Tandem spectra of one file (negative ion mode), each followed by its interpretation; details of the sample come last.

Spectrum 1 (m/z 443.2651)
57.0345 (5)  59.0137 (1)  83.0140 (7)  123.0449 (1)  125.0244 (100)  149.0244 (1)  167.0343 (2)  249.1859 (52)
Best ion formula, uncertain: C23H39O8-. Collision energy 27.5.
Assigned peaks: 57.0345 = C3H5O-; 83.0140 = C4H3O2-; 125.0244 = C6H5O3-; 249.1859 = C16H25O2-

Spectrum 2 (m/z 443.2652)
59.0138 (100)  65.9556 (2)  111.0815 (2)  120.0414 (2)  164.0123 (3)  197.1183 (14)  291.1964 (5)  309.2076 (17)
Ion formula C23H39O8-; adduct and structure open. Collision energy 27.5.
Assigned peaks: 59.0138 = C2H3O2-; 197.1183 = C11H17O3-; 291.1964 = C18H27O3-; 309.2076 = C18H29O4-

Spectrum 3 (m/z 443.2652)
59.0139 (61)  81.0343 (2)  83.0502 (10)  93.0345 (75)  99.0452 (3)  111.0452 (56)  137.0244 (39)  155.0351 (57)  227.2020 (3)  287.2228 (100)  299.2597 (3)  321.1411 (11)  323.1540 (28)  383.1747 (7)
Ion formula C23H39O8-; adduct and structure open. Collision energy 27.5.
Assigned peaks: 59.0139 = C2H3O2-; 83.0502 = C5H7O-; 93.0345 = C6H5O-; 111.0452 = C6H7O2-; 137.0244 = C7H5O3-; 155.0351 = C7H7O4-; 287.2228 = C16H31O4-

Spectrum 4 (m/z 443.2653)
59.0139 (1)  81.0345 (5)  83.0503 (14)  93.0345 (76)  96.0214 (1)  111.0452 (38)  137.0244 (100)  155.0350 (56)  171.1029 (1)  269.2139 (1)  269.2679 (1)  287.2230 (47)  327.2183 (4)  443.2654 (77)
Ion formula C23H39O8-; adduct and structure open. Collision energy 27.5.
Assigned peaks: 81.0345 = C5H5O-; 83.0503 = C5H7O-; 93.0345 = C6H5O-; 111.0452 = C6H7O2-; 137.0244 = C7H5O3-; 155.0350 = C7H7O4-; 287.2230 = C16H31O4-; 443.2654 = C23H39O8- (precursor)

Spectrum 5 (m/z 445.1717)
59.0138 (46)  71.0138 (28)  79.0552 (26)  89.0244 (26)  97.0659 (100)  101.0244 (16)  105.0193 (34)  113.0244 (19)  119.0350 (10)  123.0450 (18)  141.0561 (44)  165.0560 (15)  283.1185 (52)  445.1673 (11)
Ion C20H29O11-, likely [M-H]- of C20H30O11; structure open. Collision energy 27.5.
Assigned peaks: 59.0138 = C2H3O2-; 71.0138 = C3H3O2-; 79.0552 = C6H7-; 89.0244 = C3H5O3-; 97.0659 = C6H9O-; 101.0244 = C4H5O3-; 105.0193 = C3H5O4-; 113.0244 = C5H5O3-; 119.0350 = C4H7O4-; 123.0450 = C7H7O2-; 141.0561 = C7H9O3-; 165.0560 = C9H9O3-; 283.1185 = C14H19O6-; 445.1673 = C20H29O11- (precursor)

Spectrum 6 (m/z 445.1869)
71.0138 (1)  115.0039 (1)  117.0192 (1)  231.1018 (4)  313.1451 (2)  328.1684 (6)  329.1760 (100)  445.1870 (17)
Ion C24H29O8-, likely [M-H]- of C24H30O8; structure open. Collision energy 27.5.
Assigned peaks: 329.1760 = C20H25O4-; 445.1870 = C24H29O8- (precursor)

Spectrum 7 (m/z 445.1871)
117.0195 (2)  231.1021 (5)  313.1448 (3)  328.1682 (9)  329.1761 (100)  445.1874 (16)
Ion C24H29O8-, likely [M-H]- of C24H30O8; structure open. Collision energy 27.5.
Assigned peaks: 231.1021 = C14H15O3-; 329.1761 = C20H25O4-; 445.1874 = C24H29O8- (precursor)

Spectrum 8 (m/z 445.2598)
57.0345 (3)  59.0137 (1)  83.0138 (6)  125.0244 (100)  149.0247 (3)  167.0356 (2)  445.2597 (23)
Ion C26H37O6-, likely [M-H]- of C26H38O6; structure open. Collision energy 27.5.
Assigned peaks: 83.0138 = C4H3O2-; 125.0244 = C6H5O3-; 445.2597 = C26H37O6- (precursor)

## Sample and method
Study organism: Taxus wallichiana var. chinensis
MS platform: Q Exactive
Project: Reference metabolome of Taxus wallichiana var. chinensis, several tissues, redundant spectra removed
